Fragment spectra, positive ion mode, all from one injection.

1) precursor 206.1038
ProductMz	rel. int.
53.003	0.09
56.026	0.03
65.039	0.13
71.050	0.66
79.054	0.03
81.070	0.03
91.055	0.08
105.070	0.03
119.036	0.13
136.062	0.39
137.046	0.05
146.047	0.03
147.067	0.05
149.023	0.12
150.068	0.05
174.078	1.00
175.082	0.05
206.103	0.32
Composition C9H12N5O+; not identified further. (p = 0.99). It comes off at 124 s.
Annotated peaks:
  206.103: C9H12N5O+ (precursor)
  174.078: C8H8N5+ (CH4O lost)
  147.067: C7H7N4+ (C2H5NO lost)
  137.046: C5H5N4O+ (C4H7N lost)
  136.062: C5H6N5+ (C4H6O lost)
  119.036: C5H3N4+ (C4H9NO lost)
  71.050: C4H7O+
  65.039: C5H5+
  53.003: C3HO+

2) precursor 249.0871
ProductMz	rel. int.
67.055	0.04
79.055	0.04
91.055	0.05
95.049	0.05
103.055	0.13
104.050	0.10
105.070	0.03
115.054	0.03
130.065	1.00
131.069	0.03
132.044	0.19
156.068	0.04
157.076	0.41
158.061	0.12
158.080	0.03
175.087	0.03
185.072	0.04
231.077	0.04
C12H13N2O4+; most likely C12H12N2O4 as [M+H]+. No structure assigned. (p = 0.84). It comes off at 129 s.
Annotated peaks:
  231.077: C12H11N2O3+ (H2O lost)
  158.061: C10H8NO+ (C2H5NO3 lost)
  157.076: C10H9N2+ (C2H4O4 lost)
  132.044: C8H6NO+
  130.065: C9H8N+
  104.050: C7H6N+
  103.055: C8H7+
  95.049: C6H7O+
  91.055: C7H7+
  79.055: C6H7+
  67.055: C5H7+

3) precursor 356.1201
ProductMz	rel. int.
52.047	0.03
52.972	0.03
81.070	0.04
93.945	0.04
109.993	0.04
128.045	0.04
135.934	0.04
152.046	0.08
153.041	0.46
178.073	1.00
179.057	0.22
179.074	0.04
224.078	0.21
C13H18N5O7+; most likely C13H17N5O7 as [M+H]+. No structure assigned. (p = 0.99). It comes off at 136 s.
Annotated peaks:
  224.078: C8H10N5O3+
  179.057: C7H7N4O2+
  178.073: C7H8N5O+
  153.041: C5H5N4O2+
  152.046: C6H6N3O2+
  128.045: C4H6N3O2+
  81.070: C6H9+

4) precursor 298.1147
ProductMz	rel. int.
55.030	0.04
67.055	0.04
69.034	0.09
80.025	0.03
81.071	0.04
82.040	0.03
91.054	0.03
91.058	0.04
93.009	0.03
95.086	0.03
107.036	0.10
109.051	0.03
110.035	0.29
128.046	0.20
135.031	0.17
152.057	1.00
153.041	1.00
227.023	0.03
Composition C11H16N5O5+; not identified further. (p = 1.00). It comes off at 137 s.
Annotated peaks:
  153.041: C5H5N4O2+
  152.057: C5H6N5O+
  135.031: C5H3N4O+
  128.046: C4H6N3O2+
  110.035: C4H4N3O+
  107.036: C4H3N4+
  81.071: C6H9+
  69.034: C4H5O+
  67.055: C5H7+
  55.030: C2H3N2+

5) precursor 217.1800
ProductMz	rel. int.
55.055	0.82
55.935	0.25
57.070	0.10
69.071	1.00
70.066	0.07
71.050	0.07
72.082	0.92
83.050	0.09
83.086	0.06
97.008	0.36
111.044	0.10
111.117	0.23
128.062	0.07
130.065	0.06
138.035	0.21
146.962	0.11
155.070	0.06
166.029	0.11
C12H25O3+; most likely C12H24O3 as [M+H]+. No structure assigned. (p = 0.90). It comes off at 137 s.
Structure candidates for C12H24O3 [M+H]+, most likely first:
  CC(C)C(=O)OCC(C)(C)C(O)C(C)C (0.07)
  (1-hydroxy-2,2,4-trimethylpentan-3-yl) 2-methylpropanoate, CC(C)C(=O)OC(C(C)C)C(C)(C)CO (0.04)
  something else (0.89)
Annotated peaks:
  111.117: C8H15+
  83.086: C6H11+
  83.050: C5H7O+
  71.050: C4H7O+
  69.071: C5H9+
  57.070: C4H9+
  55.055: C4H7+

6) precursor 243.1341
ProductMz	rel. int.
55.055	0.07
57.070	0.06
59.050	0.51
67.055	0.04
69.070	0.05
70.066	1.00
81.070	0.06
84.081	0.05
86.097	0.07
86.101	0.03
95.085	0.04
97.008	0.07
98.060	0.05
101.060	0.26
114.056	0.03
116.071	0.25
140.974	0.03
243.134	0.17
Composition C11H19N2O4+; not identified further. (p = 0.96). It comes off at 138 s.
Annotated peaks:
  243.134: C11H19N2O4+ (precursor)
  116.071: C5H10NO2+
  101.060: C5H9O2+
  98.060: C5H8NO+
  86.097: C5H12N+
  84.081: C5H10N+
  81.070: C6H9+
  70.066: C4H8N+
  69.070: C5H9+
  59.050: C3H7O+
  57.070: C4H9+
  55.055: C4H7+

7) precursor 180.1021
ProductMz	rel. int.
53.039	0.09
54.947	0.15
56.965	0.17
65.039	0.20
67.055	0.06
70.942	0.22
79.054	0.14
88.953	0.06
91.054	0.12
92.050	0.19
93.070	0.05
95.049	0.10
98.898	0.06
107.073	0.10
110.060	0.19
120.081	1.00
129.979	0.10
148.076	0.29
C10H14NO2+; most likely C10H13NO2 as [M+H]+. No structure assigned. (p = 0.91). It comes off at 140 s.
Annotated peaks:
  148.076: C9H10NO+ (CH4O lost)
  120.081: C8H10N+ (C2H4O2 lost)
  110.060: C6H8NO+ (C4H6O lost)
  95.049: C6H7O+ (C4H7NO lost)
  93.070: C7H9+ (C3H5NO2 lost)
  92.050: C6H6N+ (C4H8O2 lost)
  91.054: C7H7+ (C3H7NO2 lost)
  79.054: C6H7+
  67.055: C5H7+
  65.039: C5H5+
  53.039: C4H5+

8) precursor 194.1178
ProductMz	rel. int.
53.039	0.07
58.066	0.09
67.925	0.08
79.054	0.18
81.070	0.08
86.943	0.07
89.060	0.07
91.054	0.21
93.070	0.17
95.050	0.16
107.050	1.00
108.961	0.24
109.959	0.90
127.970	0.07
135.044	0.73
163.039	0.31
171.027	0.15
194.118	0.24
Composition C11H16NO2+; not identified further. (p = 0.99). It comes off at 149 s.
Annotated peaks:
  194.118: C11H16NO2+ (precursor)
  135.044: C8H7O2+ (C3H9N lost)
  107.050: C7H7O+ (C4H9NO lost)
  95.050: C6H7O+ (C5H9NO lost)
  93.070: C7H9+
  91.054: C7H7+
  81.070: C6H9+
  79.054: C6H7+
  58.066: C3H8N+
  53.039: C4H5+

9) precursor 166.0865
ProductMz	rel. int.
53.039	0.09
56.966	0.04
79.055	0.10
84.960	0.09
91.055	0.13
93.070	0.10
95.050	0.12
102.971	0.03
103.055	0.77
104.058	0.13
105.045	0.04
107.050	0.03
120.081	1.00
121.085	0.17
[M+H]+, C9H11NO2, O=C(O)C(N)Cc1ccccc1, Phenylalanine [level 2] Stereochemistry is not determined. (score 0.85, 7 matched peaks). It comes off at 154 s.
Annotated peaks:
  120.081: C8H10N+ phenylalanine immonium
  107.050: C7H7O+ (C2H5NO lost)
  103.055: C8H7+ (CH5NO2 lost)
  95.050: C6H7O+ (C3H5NO lost)
  93.070: C7H9+ (piece *Cc1ccccc1)
  91.055: C7H7+ benzyl/tropylium
  79.055: C6H7+ (piece *c1ccccc1)
  53.039: C4H5+

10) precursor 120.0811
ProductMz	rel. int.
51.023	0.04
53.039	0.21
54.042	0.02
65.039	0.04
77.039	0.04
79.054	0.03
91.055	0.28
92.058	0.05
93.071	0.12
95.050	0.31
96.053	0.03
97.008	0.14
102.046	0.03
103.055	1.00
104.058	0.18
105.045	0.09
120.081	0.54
Composition C8H10N+; not identified further. May be an in-source fragment. (p = 1.00). It comes off at 155 s.
Annotated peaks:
  120.081: C8H10N+ (precursor)
  103.055: C8H7+ (NH3 lost)
  93.071: C7H9+ (HCN lost)
  91.055: C7H7+ (CH3N lost)
  77.039: C6H5+ (C2H5N lost)
  65.039: C5H5+ (C3H5N lost)
  53.039: C4H5+ (C4H5N lost)
  51.023: C4H3+ (C4H7N lost)

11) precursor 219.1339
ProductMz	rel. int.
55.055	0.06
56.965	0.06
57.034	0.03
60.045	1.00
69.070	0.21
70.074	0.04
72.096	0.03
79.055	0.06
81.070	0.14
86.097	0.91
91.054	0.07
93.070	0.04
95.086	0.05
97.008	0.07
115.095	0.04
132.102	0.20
C9H19N2O4+; most likely C9H18N2O4 as [M+H]+. No structure assigned. Likely class: Carboxylic acids and derivatives. (p = 0.95). It comes off at 155 s.
Annotated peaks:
  132.102: C6H14NO2+ (C3H5NO2 lost)
  95.086: C7H11+
  91.054: C7H7+
  86.097: C5H12N+
  81.070: C6H9+
  79.055: C6H7+
  69.070: C5H9+
  60.045: C2H6NO+
  55.055: C4H7+

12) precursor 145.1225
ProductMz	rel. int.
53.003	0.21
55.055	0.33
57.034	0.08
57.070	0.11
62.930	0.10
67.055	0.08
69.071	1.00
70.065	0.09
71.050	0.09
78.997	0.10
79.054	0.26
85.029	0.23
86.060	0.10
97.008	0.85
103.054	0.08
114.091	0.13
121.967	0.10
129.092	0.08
Composition C8H17O2+; not identified further. (p = 0.98). It comes off at 158 s.
Annotated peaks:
  129.092: C7H13O2+ (CH4 lost)
  79.054: C6H7+ (C2H10O2 lost)
  71.050: C4H7O+ (C4H10O lost)
  69.071: C5H9+ (C3H8O2 lost)
  67.055: C5H7+ (C3H10O2 lost)
  57.070: C4H9+ (C4H8O2 lost)
  57.034: C3H5O+ (C5H12O lost)
  55.055: C4H7+ (C4H10O2 lost)

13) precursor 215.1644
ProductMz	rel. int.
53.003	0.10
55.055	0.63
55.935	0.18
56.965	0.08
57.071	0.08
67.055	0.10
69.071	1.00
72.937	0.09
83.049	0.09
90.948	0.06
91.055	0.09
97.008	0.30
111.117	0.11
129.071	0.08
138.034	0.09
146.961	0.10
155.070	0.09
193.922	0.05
Composition C12H23O3+; not identified further. (p = 0.98). It comes off at 170 s.
Annotated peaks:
  111.117: C8H15+
  91.055: C7H7+
  83.049: C5H7O+
  69.071: C5H9+
  67.055: C5H7+
  57.071: C4H9+
  55.055: C4H7+
  53.003: C3HO+

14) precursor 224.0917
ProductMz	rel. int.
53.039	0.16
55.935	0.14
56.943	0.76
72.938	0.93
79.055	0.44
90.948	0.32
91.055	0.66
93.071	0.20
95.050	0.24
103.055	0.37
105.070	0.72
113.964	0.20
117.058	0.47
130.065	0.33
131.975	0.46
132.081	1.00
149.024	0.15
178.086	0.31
C11H14NO4+; most likely C11H13NO4 as [M+H]+. No structure assigned. Likely class: Carboxylic acids and derivatives. (p = 0.98). It comes off at 171 s.
Annotated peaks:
  178.086: C10H12NO2+ (CH2O2 lost)
  149.024: C8H5O3+ (C3H9NO lost)
  132.081: C9H10N+ (C2H4O4 lost)
  130.065: C9H8N+ (C2H6O4 lost)
  117.058: C8H7N+•
  105.070: C8H9+
  103.055: C8H7+
  95.050: C6H7O+
  93.071: C7H9+
  91.055: C7H7+
  79.055: C6H7+
  53.039: C4H5+

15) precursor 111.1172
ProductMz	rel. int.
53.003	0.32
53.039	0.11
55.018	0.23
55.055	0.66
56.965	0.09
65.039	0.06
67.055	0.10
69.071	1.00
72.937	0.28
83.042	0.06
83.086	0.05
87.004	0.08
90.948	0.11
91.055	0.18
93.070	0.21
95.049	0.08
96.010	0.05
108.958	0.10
Composition C8H15+; not identified further. (p = 0.98). It comes off at 173 s.
Structure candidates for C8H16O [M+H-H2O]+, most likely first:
  Octanal, CCCCCCCC=O (0.07)
  2-Octanone, CCCCCCC(C)=O (0.05)
  1-Octen-3-ol, C=CC(O)CCCCC (0.04)
  something else (0.84)
Annotated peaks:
  83.086: C6H11+ (C2H4 lost)
  69.071: C5H9+ (C3H6 lost)
  67.055: C5H7+ (C3H8 lost)
  55.055: C4H7+ (C4H8 lost)
  53.039: C4H5+ (C4H10 lost)

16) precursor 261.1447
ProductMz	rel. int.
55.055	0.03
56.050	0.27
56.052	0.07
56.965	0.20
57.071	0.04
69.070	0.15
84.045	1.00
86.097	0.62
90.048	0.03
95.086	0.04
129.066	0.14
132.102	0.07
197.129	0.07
C11H21N2O5+; most likely C11H20N2O5 as [M+H]+. No structure assigned. Likely class: Carboxylic acids and derivatives. (p = 0.91). It comes off at 191 s.
Structure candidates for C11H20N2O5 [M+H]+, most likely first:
  gamma-Glutamylleucine, CC(C)CC(NC(=O)CCC(N)C(=O)O)C(=O)O (0.19)
  gamma-Glu-Ile, CCC(C)C(NC(=O)CCC(N)C(=O)O)C(=O)O (0.11)
  Glu-Leu, CC(C)CC(NC(=O)C(N)CCC(=O)O)C(=O)O (0.09)
  something else (0.61)
Annotated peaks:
  197.129: C10H17N2O2+ (CH2O2 + H2O lost)
  132.102: C6H14NO2+
  129.066: C5H9N2O2+
  95.086: C7H11+
  86.097: C5H12N+
  84.045: C4H6NO+
  69.070: C5H9+
  56.050: C3H6N+

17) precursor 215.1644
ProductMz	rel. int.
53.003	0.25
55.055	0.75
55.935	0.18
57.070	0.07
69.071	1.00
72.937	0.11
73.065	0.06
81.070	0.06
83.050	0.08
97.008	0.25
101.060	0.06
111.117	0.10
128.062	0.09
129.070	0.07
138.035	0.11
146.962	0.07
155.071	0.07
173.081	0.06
Composition C12H23O3+; not identified further. (p = 0.98). It comes off at 193 s.
Annotated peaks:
  111.117: C8H15+
  101.060: C5H9O2+
  83.050: C5H7O+
  81.070: C6H9+
  73.065: C4H9O+
  69.071: C5H9+
  57.070: C4H9+
  55.055: C4H7+
  53.003: C3HO+

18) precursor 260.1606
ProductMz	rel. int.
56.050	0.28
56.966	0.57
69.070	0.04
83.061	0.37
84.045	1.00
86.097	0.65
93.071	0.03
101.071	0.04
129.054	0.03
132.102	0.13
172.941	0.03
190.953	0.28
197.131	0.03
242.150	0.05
C11H22N3O4+; most likely C11H21N3O4 as [M+H]+. No structure assigned. (p = 0.94). It comes off at 195 s.
Structure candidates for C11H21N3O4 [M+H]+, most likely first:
  Gln-Leu, CC(C)CC(NC(=O)C(N)CCC(N)=O)C(=O)O (0.08)
  Gln-Ile, CCC(C)C(NC(=O)C(N)CCC(N)=O)C(=O)O (0.03)
  something else (0.89)
Annotated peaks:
  242.150: C11H20N3O3+ (H2O lost)
  132.102: C6H14NO2+
  101.071: C4H9N2O+
  86.097: C5H12N+
  84.045: C4H6NO+
  83.061: C4H7N2+
  56.050: C3H6N+

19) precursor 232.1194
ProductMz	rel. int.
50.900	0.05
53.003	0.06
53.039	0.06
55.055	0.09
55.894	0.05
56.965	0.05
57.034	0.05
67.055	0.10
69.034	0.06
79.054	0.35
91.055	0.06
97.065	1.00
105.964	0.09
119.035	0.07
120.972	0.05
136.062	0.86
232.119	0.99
Tentative composition C11H14N5O+. (p = 0.74). It comes off at 202 s.
Annotated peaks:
  232.119: C11H14N5O+ (precursor)
  136.062: C5H6N5+ (C6H8O lost)
  119.035: C5H3N4+
  97.065: C6H9O+
  91.055: C7H7+
  79.054: C6H7+
  69.034: C4H5O+
  67.055: C5H7+
  57.034: C3H5O+
  55.055: C4H7+
  53.039: C4H5+
  53.003: C3HO+

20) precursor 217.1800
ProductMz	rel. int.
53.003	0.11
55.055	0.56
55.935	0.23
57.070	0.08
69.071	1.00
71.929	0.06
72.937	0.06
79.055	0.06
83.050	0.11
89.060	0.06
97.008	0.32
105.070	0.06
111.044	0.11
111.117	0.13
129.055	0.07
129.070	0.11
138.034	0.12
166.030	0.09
C12H25O3+; most likely C12H24O3 as [M+H]+. No structure assigned. (p = 0.93). It comes off at 204 s.
Structure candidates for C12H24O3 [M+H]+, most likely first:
  CC(C)C(=O)OCC(C)(C)C(O)C(C)C (0.07)
  (1-hydroxy-2,2,4-trimethylpentan-3-yl) 2-methylpropanoate, CC(C)C(=O)OC(C(C)C)C(C)(C)CO (0.04)
  something else (0.89)
Annotated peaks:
  111.117: C8H15+
  105.070: C8H9+
  83.050: C5H7O+
  79.055: C6H7+
  69.071: C5H9+
  57.070: C4H9+
  55.055: C4H7+
  53.003: C3HO+

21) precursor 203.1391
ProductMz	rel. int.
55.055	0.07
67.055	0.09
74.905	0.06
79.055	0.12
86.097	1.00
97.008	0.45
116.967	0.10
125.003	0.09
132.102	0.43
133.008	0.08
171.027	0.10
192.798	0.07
C9H19N2O3+; most likely C9H18N2O3 as [M+H]+. No structure assigned. (p = 0.93). It comes off at 205 s.
Structure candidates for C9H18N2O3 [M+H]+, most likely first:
  Ala-Ile, CCC(C)C(NC(=O)C(C)N)C(=O)O (0.16)
  Leu-ala, CC(C)CC(N)C(=O)NC(C)C(=O)O (0.04)
  Ala-Leu, CC(C)CC(NC(=O)C(C)N)C(=O)O (0.04)
  something else (0.76)
Annotated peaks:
  132.102: C6H14NO2+ (C3H5NO lost)
  86.097: C5H12N+
  79.055: C6H7+
  67.055: C5H7+
  55.055: C4H7+

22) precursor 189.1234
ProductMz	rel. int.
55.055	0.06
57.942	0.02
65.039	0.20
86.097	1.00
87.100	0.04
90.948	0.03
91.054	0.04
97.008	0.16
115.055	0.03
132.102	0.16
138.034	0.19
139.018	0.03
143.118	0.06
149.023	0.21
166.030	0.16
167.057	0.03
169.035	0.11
C8H17N2O3+; most likely C8H16N2O3 as [M+H]+. No structure assigned. Likely class: Carboxylic acids and derivatives. (p = 0.97). It comes off at 208 s.
Structure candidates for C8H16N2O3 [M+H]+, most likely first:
  Gly-Leu, CC(C)CC(NC(=O)CN)C(=O)O (0.13)
  Gly-Ile, CCC(C)C(NC(=O)CN)C(=O)O (0.05)
  something else (0.82)
Annotated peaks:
  143.118: C7H15N2O+ (CH2O2 lost)
  132.102: C6H14NO2+ (C2H3NO lost)
  91.054: C7H7+ (CH10N2O3 lost)
  86.097: C5H12N+
  65.039: C5H5+
  55.055: C4H7+

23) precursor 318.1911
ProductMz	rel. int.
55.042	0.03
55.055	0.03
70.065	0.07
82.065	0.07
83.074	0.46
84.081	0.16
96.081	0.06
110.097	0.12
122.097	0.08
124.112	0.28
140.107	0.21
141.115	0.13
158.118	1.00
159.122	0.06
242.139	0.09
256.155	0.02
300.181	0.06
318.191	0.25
C15H28NO6+; most likely C15H27NO6 as [M+H]+. No structure assigned. (p = 0.99). It comes off at 211 s.
Structure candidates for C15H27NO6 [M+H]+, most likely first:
  CC(O)C(O)(C(=O)OCC1CC[N+]2([O-])CCCC12)C(C)(C)O (in silico) (0.21)
  something else (0.79)
Annotated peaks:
  318.191: C15H28NO6+ (precursor)
  300.181: C15H26NO5+ (H2O lost)
  242.139: C12H20NO4+ (C3H8O2 lost)
  158.118: C8H16NO2+
  140.107: C8H14NO+
  124.112: C8H14N+
  122.097: C8H12N+
  110.097: C7H12N+
  96.081: C6H10N+
  84.081: C5H10N+
  82.065: C5H8N+
  70.065: C4H8N+

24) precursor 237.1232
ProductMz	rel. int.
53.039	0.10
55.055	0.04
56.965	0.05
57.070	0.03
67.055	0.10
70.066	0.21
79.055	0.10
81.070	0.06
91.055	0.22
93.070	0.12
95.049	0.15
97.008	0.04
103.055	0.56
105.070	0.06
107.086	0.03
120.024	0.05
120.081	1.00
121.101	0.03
C12H17N2O3+; most likely C12H16N2O3 as [M+H]+. No structure assigned. (p = 1.00). It comes off at 211 s.
Annotated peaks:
  120.081: C8H10N+
  105.070: C8H9+
  103.055: C8H7+
  95.049: C6H7O+
  93.070: C7H9+
  91.055: C7H7+
  81.070: C6H9+
  79.055: C6H7+
  70.066: C4H8N+
  67.055: C5H7+
  53.039: C4H5+

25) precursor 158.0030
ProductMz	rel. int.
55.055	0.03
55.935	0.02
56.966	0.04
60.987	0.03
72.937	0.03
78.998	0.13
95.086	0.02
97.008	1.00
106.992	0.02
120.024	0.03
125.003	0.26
No annotation. It comes off at 223 s.

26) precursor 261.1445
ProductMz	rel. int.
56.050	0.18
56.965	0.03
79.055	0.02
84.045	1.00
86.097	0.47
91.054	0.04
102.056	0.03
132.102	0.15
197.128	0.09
C11H21N2O5+; most likely C11H20N2O5 as [M+H]+. No structure assigned. (p = 0.96). It comes off at 229 s.
Structure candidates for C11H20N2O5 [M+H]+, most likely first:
  Glu-Leu, CC(C)CC(NC(=O)C(N)CCC(=O)O)C(=O)O (0.50)
  glutamylisoleucine, CCC(C)C(NC(=O)C(N)CCC(=O)O)C(=O)O (0.04)
  something else (0.46)
Annotated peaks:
  197.128: C10H17N2O2+ (CH2O2 + H2O lost)
  132.102: C6H14NO2+
  86.097: C5H12N+
  84.045: C4H6NO+
  56.050: C3H6N+

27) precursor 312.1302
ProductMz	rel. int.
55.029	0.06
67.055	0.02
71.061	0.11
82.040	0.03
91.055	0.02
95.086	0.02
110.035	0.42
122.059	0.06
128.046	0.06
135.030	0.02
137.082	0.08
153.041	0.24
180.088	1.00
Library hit: N2,N2-Dimethylguanosine; C12H17N5O5; [M+H]+; CN(C)c1nc(=O)c2ncn(C3OC(CO)C(O)C3O)c2[nH]1. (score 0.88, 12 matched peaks). It comes off at 236 s.
Annotated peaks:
  180.088: C7H10N5O+ (piece *n1cnc2c(=O)nc(N(C)C)[nH]c21)
  153.041: C5H5N4O2+
  128.046: C4H6N3O2+
  110.035: C4H4N3O+
  82.040: C3H4N3+
  71.061: C3H7N2+
  55.029: C2H3N2+

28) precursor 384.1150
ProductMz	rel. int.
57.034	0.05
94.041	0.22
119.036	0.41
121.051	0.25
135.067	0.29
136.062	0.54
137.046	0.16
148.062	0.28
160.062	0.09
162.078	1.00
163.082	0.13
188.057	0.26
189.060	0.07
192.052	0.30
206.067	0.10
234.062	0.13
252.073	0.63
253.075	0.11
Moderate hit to S-N6-succinyladenosine, O=C(O)CC(Nc1ncnc2c1ncn2C1OC(CO)C(O)C1O)C(=O)O; C14H17N5O8 as [M+H]+. The formula is firmer than the structure. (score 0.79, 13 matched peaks). It comes off at 236 s.
Annotated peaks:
  252.073: C9H10N5O4+
  192.052: C7H6N5O2+
  162.078: C7H8N5+
  148.062: C6H6N5+
  136.062: C5H6N5+
  135.067: C6H7N4+
  121.051: C5H5N4+
  119.036: C5H3N4+

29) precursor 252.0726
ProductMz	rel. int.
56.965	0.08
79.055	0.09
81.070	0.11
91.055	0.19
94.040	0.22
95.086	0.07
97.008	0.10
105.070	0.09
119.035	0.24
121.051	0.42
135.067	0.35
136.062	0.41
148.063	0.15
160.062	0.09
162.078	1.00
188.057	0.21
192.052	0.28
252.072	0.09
C9H10N5O4+; most likely C9H9N5O4 as [M+H]+. No structure assigned. Likely class: Carboxylic acids and derivatives. (p = 0.95). It comes off at 238 s.
Structure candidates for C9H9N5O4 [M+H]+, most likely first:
  2-(9H-purin-6-ylamino)butanedioic acid, O=C(O)CC(Nc1ncnc2[nH]cnc12)C(=O)O (0.31)
  O=C(O)CC(N=c1ncnc2[nH][nH]cc1-2)C(=O)O (in silico) (0.04)
  something else (0.65)
Annotated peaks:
  252.072: C9H10N5O4+ (precursor)
  192.052: C7H6N5O2+ (C2H4O2 lost)
  188.057: C8H6N5O+ (CH2O2 + H2O lost)
  162.078: C7H8N5+ (C2H2O4 lost)
  160.062: C7H6N5+ (C2H4O4 lost)
  148.063: C6H6N5+
  136.062: C5H6N5+
  135.067: C6H7N4+
  121.051: C5H5N4+
  119.035: C5H3N4+
  94.040: C4H4N3+
  81.070: C6H9+
  79.055: C6H7+

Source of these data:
MS platform: Thermo-Fisher Q-Orbitrap MS/MS
Study design: Non-targeted UHPLC-Q-Exactive screening of pyrrolizidine alkaloids in Chinese medicinal plants. Runs are plant extracts.
Preparation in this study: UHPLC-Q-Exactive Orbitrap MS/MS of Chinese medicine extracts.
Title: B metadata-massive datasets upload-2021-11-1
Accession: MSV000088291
